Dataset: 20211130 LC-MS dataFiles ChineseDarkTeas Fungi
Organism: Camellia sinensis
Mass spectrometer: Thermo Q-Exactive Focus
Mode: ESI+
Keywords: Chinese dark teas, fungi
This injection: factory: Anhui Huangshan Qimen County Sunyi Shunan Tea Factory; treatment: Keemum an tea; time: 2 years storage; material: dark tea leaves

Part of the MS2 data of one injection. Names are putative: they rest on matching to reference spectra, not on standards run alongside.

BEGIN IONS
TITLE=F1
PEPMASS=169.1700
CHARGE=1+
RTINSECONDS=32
92.041 6
98.096 8 C6H12N+ (loss of C4H9N)
100.112 41 C6H14N+ (loss of C4H7N)
124.112 70 C8H14N+ (loss of C2H7N)
125.108 100 C7H13N2+ (loss of C3H8)
126.128 11 C8H16N+ (loss of C2H5N)
139.124 9 C8H15N2+ (loss of C2H6)
140.131 9
145.981 6
169.171 48 C10H21N2+ (precursor)
END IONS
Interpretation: Likely formula C10H20N2 ([M+H]+, ion C10H21N2+).

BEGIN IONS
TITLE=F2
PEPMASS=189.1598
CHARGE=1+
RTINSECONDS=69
60.081 32 C3H10N+
70.065 6 C4H8N+
74.962 4
84.081 100 C5H10N+
93.014 5
130.086 46 C6H12NO2+ (loss of C3H9N)
189.160 62 C9H21N2O2+ (precursor)
END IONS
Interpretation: Ion formula C9H21N2O2+; adduct and structure open. Likely class: Carboxylic acids and derivatives.

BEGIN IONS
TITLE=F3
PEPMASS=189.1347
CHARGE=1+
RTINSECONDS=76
57.045 8 C2H5N2+
70.065 78 C4H8N+
72.081 6 C4H10N+
74.071 29
84.081 9 C5H10N+
116.071 28 C5H10NO2+ (loss of C2H7N3)
144.113 17 C6H14N3O+ (loss of CH3NO)
158.093 6 C6H12N3O2+ (loss of CH5N)
172.108 10 C7H14N3O2+ (loss of NH3)
189.135 100 C7H17N4O2+ (precursor)
END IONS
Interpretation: Likely formula C7H16N4O2 ([M+H]+, ion C7H17N4O2+). Likely class: Carboxylic acids and derivatives.
Ranked candidates for C7H16N4O2 [M+H]+: N(5)-methyl-arginine, CN(CCCC(N)C(=O)O)C(=N)N (11%); not listed (89%)

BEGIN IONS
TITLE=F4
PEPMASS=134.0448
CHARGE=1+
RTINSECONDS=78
70.029 5 C3H4NO+ (loss of CH2O2 + H2O)
70.065 6
71.049 9
74.024 100 C2H4NO2+ (loss of C2H4O2)
88.039 62 C3H6NO2+ (loss of CH2O2)
98.060 14
116.034 7 C4H6NO3+ (loss of H2O)
116.071 5
134.045 4 C4H8NO4+ (precursor)
END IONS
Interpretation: Ion formula C4H8NO4+; adduct and structure open. Likely class: Carboxylic acids and derivatives.

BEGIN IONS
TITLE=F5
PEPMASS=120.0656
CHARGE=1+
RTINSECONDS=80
56.050 55 C3H6N+ (loss of CH2O2 + H2O)
74.060 100 C3H8NO+ (loss of CH2O2)
102.055 18 C4H8NO2+ (loss of H2O)
120.066 7 C4H10NO3+ (precursor)
END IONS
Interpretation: Likely formula C4H9NO3 ([M+H]+, ion C4H10NO3+). Likely class: Carboxylic acids and derivatives.
Ranked candidates for C4H9NO3 [M+H]+: threonine, CC(O)C(N)C(=O)O (16%); not listed (84%)

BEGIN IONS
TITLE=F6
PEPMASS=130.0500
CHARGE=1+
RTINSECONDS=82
84.045 100 C4H6NO+ (loss of CH2O2)
84.064 16
130.050 13 C5H8NO3+ (precursor)
END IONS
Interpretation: Ion formula C5H8NO3+; adduct and structure open. Possibly formed in the source.

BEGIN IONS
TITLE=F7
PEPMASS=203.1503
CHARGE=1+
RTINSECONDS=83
70.065 66 C4H8N+
71.061 24 C3H7N2+
88.087 11 C3H10N3+
116.071 21 C5H10NO2+ (*CCCC(N)C(=O)O)
133.097 13 C5H13N2O2+ (*NCCCC(N)C(=O)O)
156.975 5
158.129 5 C7H16N3O+ (loss of CH3NO)
172.108 14 C7H14N3O2+ (loss of CH5N)
179.991 5
203.151 100 C8H19N4O2+ (precursor)
END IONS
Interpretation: Neutral formula C8H18N4O2 ([M+H]+); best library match Symmetric dimethylarginine, SMILES CN=C(NC)NCCCC(N)C(=O)O. Compound class: Organic acids and derivatives / Carboxylic acids and derivatives.

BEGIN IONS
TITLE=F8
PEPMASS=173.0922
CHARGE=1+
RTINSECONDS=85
56.050 6 C3H6N+
72.044 5 C3H6NO+
90.903 5
98.984 25
122.020 6
127.087 76 C6H11N2O+ (loss of CH2O2)
131.930 5
150.014 5
154.942 5
173.092 100 C7H13N2O3+ (precursor)
END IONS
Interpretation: Ion formula C7H13N2O3+; adduct and structure open. Likely class: Carboxylic acids and derivatives.

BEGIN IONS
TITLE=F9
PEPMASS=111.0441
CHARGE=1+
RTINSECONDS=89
55.018 11 C3H3O+ (loss of C3H4O)
55.055 54 C4H7+ (loss of C2O2)
65.039 17 C5H5+ (loss of CH2O2)
67.054 25 C5H7+ (loss of CO2)
69.034 10 C4H5O+ (loss of C2H2O)
83.049 100 C5H7O+ (loss of CO)
93.034 8 C6H5O+ (loss of H2O)
111.044 28 C6H7O2+ (precursor)
END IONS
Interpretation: Ion formula C6H7O2+; adduct and structure open. Possibly formed in the source.

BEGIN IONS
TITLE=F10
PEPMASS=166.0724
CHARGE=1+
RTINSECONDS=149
87.061 3
124.051 12 C5H6N3O+ (loss of CH2N2)
129.053 3
149.046 25 C6H5N4O+ (loss of NH3)
166.073 100 C6H8N5O+ (precursor)
END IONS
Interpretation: Likely formula C6H7N5O ([M+H]+, ion C6H8N5O+).
Ranked candidates for C6H7N5O [M+H]+: 9-Methylguanine, Cn1cnc2c(O)nc(N)nc21 (30%); 7-MeG, Cn1cnc2nc(N)nc(O)c21 (20%); 2-Pyrazinoylguanidine, NC(N)=NC(=O)c1cnccn1 (4%); not listed (46%)

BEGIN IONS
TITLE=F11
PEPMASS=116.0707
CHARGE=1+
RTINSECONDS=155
55.018 28 C3H3O+ (loss of C2H7NO)
55.055 13 C4H7+ (loss of CH3NO2)
56.050 3 C3H6N+ (loss of C2H4O2)
56.965 20
57.034 5 C3H5O+ (loss of C2H5NO)
70.065 29 C4H8N+ (loss of CH2O2)
71.049 7 C4H7O+ (loss of CH3NO)
88.076 3
98.060 46 C5H8NO+ (loss of H2O)
116.071 100 C5H10NO2+ (precursor)
END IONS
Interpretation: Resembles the [M+H]+ spectrum of 5-aminolevulinic acid (NCC(=O)CCC(=O)O, m/z 132.0655); the precursor differs by -O. Ion C5H10NO2+, neutral C5H9NO2. The scaffold is a hypothesis.

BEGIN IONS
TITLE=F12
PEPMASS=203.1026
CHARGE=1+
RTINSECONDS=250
84.045 100 C4H6NO+
92.857 7
130.050 9 C5H8NO3+ (loss of C3H7NO)
157.097 13 C7H13N2O2+ (loss of CH2O2)
158.081 35 C7H12NO3+ (loss of CH3NO)
175.108 13 C7H15N2O3+ (loss of CO)
185.092 8 C8H13N2O3+ (loss of H2O)
188.179 7
END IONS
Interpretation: Ion formula C8H15N2O4+; adduct and structure open. Likely class: Carboxylic acids and derivatives.

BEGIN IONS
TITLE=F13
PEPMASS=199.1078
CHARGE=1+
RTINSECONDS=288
109.076 9 C6H9N2+ (loss of C3H6O3)
121.076 50 C7H9N2+ (loss of C2H6O3)
121.936 4
125.071 5 C6H9N2O+ (loss of C3H6O2)
133.076 8 C8H9N2+ (loss of CH6O3)
135.092 29 C8H11N2+ (loss of CH2O2 + H2O)
137.071 5 C7H9N2O+ (loss of C2H6O2)
163.087 49 C9H11N2O+ (loss of 2 H2O)
181.097 34 C9H13N2O2+ (loss of H2O)
199.108 100 C9H15N2O3+ (precursor)
END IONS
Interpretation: Likely formula C9H14N2O3 ([M+H]+, ion C9H15N2O3+). Likely class: Diazines.
Ranked candidates for C9H14N2O3 [M+H]+: 2-Methyl-3-(2',3',4'-trihydroxybutyl)pyrazine, Cc1nccnc1CC(O)C(O)CO (26%); 4-(6-methylpyrazin-2-yl)butane-1,2,3-triol, Cc1cncc(CC(O)C(O)CO)n1 (22%); not listed (52%)

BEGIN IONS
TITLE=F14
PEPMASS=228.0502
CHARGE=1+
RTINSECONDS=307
84.045 16 C4H6NO+
96.045 9 C5H6NO+
138.055 11 C7H8NO2+ (loss of C2H2O4)
139.039 46 C7H7O3+ (loss of C2H3NO3)
154.050 18 C7H8NO3+ (loss of C2H2O3)
156.065 10 C7H10NO3+ (loss of C2O3)
182.046 17 C8H8NO4+ (loss of CH2O2)
200.055 16 C8H10NO5+ (loss of CO)
204.958 10
228.050 100 C9H10NO6+ (precursor)
END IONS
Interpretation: Ion formula C9H10NO6+; adduct and structure open.

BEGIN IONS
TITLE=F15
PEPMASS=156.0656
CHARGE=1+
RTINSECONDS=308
73.029 24 C3H5O2+ (loss of C4H5NO)
82.029 4 C4H4NO+ (loss of C3H6O2)
84.045 53 C4H6NO+ (loss of C3H4O2)
90.948 5
110.024 100 C5H4NO2+ (loss of C2H6O)
110.060 17 C6H8NO+ (loss of CH2O2)
138.055 26 C7H8NO2+ (loss of H2O)
156.066 20 C7H10NO3+ (precursor)
END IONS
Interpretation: Ion formula C7H10NO3+; adduct and structure open.

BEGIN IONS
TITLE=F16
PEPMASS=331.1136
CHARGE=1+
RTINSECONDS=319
56.050 23 C3H6N+
84.045 7 C4H6NO+
112.076 28 C6H10NO+
166.050 19 C8H8NO3+
258.061 6 C10H12NO7+ (loss of C3H7NO)
277.082 29 C13H13N2O5+ (loss of 3 H2O)
285.108 32 C12H17N2O6+ (loss of CH2O2)
295.092 22
313.103 35 C13H17N2O7+ (loss of H2O)
331.114 100 C13H19N2O8+ (precursor)
END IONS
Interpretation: Level 4: C13H18N2O8 | [M+H]+.

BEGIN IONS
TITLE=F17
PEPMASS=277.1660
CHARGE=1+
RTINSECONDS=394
72.081 5 C4H10N+
84.960 14
114.103 6 C5H12N3+
119.049 13 C8H7O+
147.044 64 C9H7O2+
212.947 9
230.957 12
260.140 8 C14H18N3O2+ (loss of NH3)
277.166 100 C14H21N4O2+ (precursor)
END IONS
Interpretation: [M+H]+ of C14H20N4O2. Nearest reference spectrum Coumaroyl agmatine, NC(N)=NCCCCNC(=O)C=Cc1ccc(O)cc1; the fit is partial, so an isomer is as likely. Class: Cinnamic acids and derivatives.

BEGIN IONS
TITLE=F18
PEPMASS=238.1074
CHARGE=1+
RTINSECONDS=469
72.045 2 C3H6NO+
96.106 1
119.050 3 C8H7O+
139.039 3 C7H7O3+ (loss of C5H9NO)
147.044 17 C9H7O2+ (loss of C3H9NO2)
165.055 2 C9H9O3+ (loss of C3H7NO)
175.039 12 C10H7O3+ (loss of C2H9NO)
193.050 3 C10H9O4+ (loss of C2H7N)
238.108 100 C12H16NO4+ (precursor)
END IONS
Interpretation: Ion formula C12H16NO4+; adduct and structure open.

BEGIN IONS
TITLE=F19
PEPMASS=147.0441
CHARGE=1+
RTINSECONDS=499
65.039 10 C5H5+ (loss of C4H2O2)
91.054 80 C7H7+ (loss of C2O2)
106.005 6
119.049 100 C8H7O+ (loss of CO)
124.015 94
147.044 89 C9H7O2+ (precursor)
END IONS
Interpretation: Ion formula C9H7O2+; adduct and structure open.

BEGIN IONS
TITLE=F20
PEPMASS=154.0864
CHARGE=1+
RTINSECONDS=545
58.961 7
68.050 38 C4H6N+ (loss of C4H6O2)
71.952 10
80.050 21 C5H6N+ (loss of C3H6O2)
84.960 12
96.081 41 C6H10N+ (loss of C2H2O2)
108.045 39 C6H6NO+ (loss of C2H6O)
108.081 49 C7H10N+ (loss of CH2O2)
136.076 59 C8H10NO+ (loss of H2O)
154.087 100 C8H12NO2+ (precursor)
END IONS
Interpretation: Likely formula C8H11NO2 ([M+H]+, ion C8H12NO2+).
Ranked candidates for C8H11NO2 [M+H]+: CCn1cccc1C(=O)CO (in silico) (18%); not listed (82%)

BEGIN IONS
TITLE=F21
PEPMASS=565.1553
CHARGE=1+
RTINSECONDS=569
295.060 30 C17H11O5+
307.061 28 C18H11O5+
321.076 24 C19H13O5+
445.114 29 C22H21O10+
457.114 36 C23H21O10+
469.113 36 C24H21O10+ (loss of C2H8O4)
499.124 28 C25H23O11+ (loss of CH6O3)
529.135 30 C26H25O12+ (loss of 2 H2O)
547.146 80 C26H27O13+ (loss of H2O)
565.155 100 C26H29O14+ (precursor)
END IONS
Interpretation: Formula C26H28O14, ion [M+H]+. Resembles Schaftoside (O=c1cc(-c2ccc(O)cc2)oc2c(C3OCC(O)C(O)C3O)c(O)c(C3OC(CO)C(O)C(O)C3O)c(O)c12) but not peak for peak; possibly an isomer. Class: Phenylpropanoids and polyketides > Flavonoids.

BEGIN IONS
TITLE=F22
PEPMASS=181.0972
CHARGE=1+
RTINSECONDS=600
93.045 13 C5H5N2+ (loss of C4H8O2)
139.087 68 C7H11N2O+ (loss of C2H2O)
167.082 100 C8H11N2O2+ (loss of CH2)
181.097 6 C9H13N2O2+ (precursor)
END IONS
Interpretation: Ion formula C9H13N2O2+; adduct and structure open. Likely class: Pyridines and derivatives.

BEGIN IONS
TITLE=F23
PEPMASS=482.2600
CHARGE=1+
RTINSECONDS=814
57.034 4 C3H5O+
73.029 6 C3H5O2+
81.070 14 C6H9+
85.029 5 C4H5O2+
97.029 5 C5H5O2+
153.128 100 C10H17O+
465.235 4
482.262 18 C21H40NO11+ (precursor)
END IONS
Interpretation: Likely formula C21H36O11 ([M+NH4]+, ion C21H40NO11+).

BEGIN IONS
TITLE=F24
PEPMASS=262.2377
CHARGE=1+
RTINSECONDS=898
57.070 4 C4H9+
58.065 1 C3H8N+
70.065 10 C4H8N+
71.086 2 C5H11+
74.061 1 C3H8NO+
88.076 10 C4H10NO+
102.092 7 C5H12NO+
200.201 11 C12H26NO+ (loss of C2H6O2)
262.238 100 C14H32NO3+ (precursor)
END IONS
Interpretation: Ion formula C14H32NO3+; adduct and structure open. Likely class: Organonitrogen compounds.

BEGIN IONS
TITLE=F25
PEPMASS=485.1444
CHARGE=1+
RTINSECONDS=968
89.039 14 C7H5+
117.034 15 C8H5O+
131.050 8 C9H7O+
135.044 31 C8H7O2+
145.029 10 C9H5O2+
163.039 100 C9H7O3+
467.135 16 C25H23O9+ (loss of H2O)
END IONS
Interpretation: Ion formula C25H25O10+; adduct and structure open. Likely class: Organooxygen compounds.

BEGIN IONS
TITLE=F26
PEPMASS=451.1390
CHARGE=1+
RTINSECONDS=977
91.054 16 C7H7+
103.054 49 C8H7+
119.049 40 C8H7O+
131.049 74 C9H7O+
147.044 100 C9H7O2+
287.092 16 C16H15O5+
303.086 27 C16H15O6+
451.139 83 C25H23O8+ (precursor)
END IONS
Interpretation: Ion formula C25H23O8+; adduct and structure open.

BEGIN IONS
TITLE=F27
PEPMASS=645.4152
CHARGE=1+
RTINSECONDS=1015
103.054 54 C8H7+
119.086 12 C9H11+
131.050 67 C9H7O+
183.117 10 C14H15+
211.148 18 C16H19+
229.159 26 C16H21O+
419.331 100 C30H43O+
437.342 81 C30H45O2+
585.398 25
645.413 24 C41H57O6+ (precursor)
END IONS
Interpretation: Ion formula C41H57O6+; adduct and structure open.

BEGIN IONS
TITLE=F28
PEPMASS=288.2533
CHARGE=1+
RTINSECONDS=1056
57.070 11 C4H9+
70.065 18 C4H8N+
88.076 48 C4H10NO+
95.086 4 C7H11+
106.087 100 C4H12NO2+
227.200 11 C14H27O2+ (loss of C2H7NO)
288.254 64 C16H34NO3+ (precursor)
END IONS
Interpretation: Lauryl diethanolamide, C16H33NO3, [M+H]+, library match (level 2). SMILES CCCCCCCCCCCC(=O)N(CCO)CCO Branching and double-bond position are not determined by this spectrum. Belongs to Lipids and lipid-like molecules / Fatty Acyls.

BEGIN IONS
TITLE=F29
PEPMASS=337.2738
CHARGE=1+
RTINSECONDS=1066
67.054 20 C5H7+
79.054 5 C6H7+
81.070 18 C6H9+
91.054 5 C7H7+
95.086 13 C7H11+
105.070 14 C8H9+
131.086 21 C10H11+
189.091 5
293.154 5
337.273 100 C21H37O3+ (precursor)
END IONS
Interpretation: Ion formula C21H37O3+; adduct and structure open.

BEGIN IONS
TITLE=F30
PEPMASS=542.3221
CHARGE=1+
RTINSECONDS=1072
81.070 3 C6H9+
86.097 14 C5H12N+
104.107 60 C5H14NO+
414.199 3
483.249 60 C23H41NaO7P+ (loss of C3H9N)
488.735 3
542.322 100 C26H50NNaO7P+ (precursor)
END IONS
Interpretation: Likely formula C26H50NO7P ([M+Na]+, ion C26H50NNaO7P+). Likely class: Glycerophospholipids.
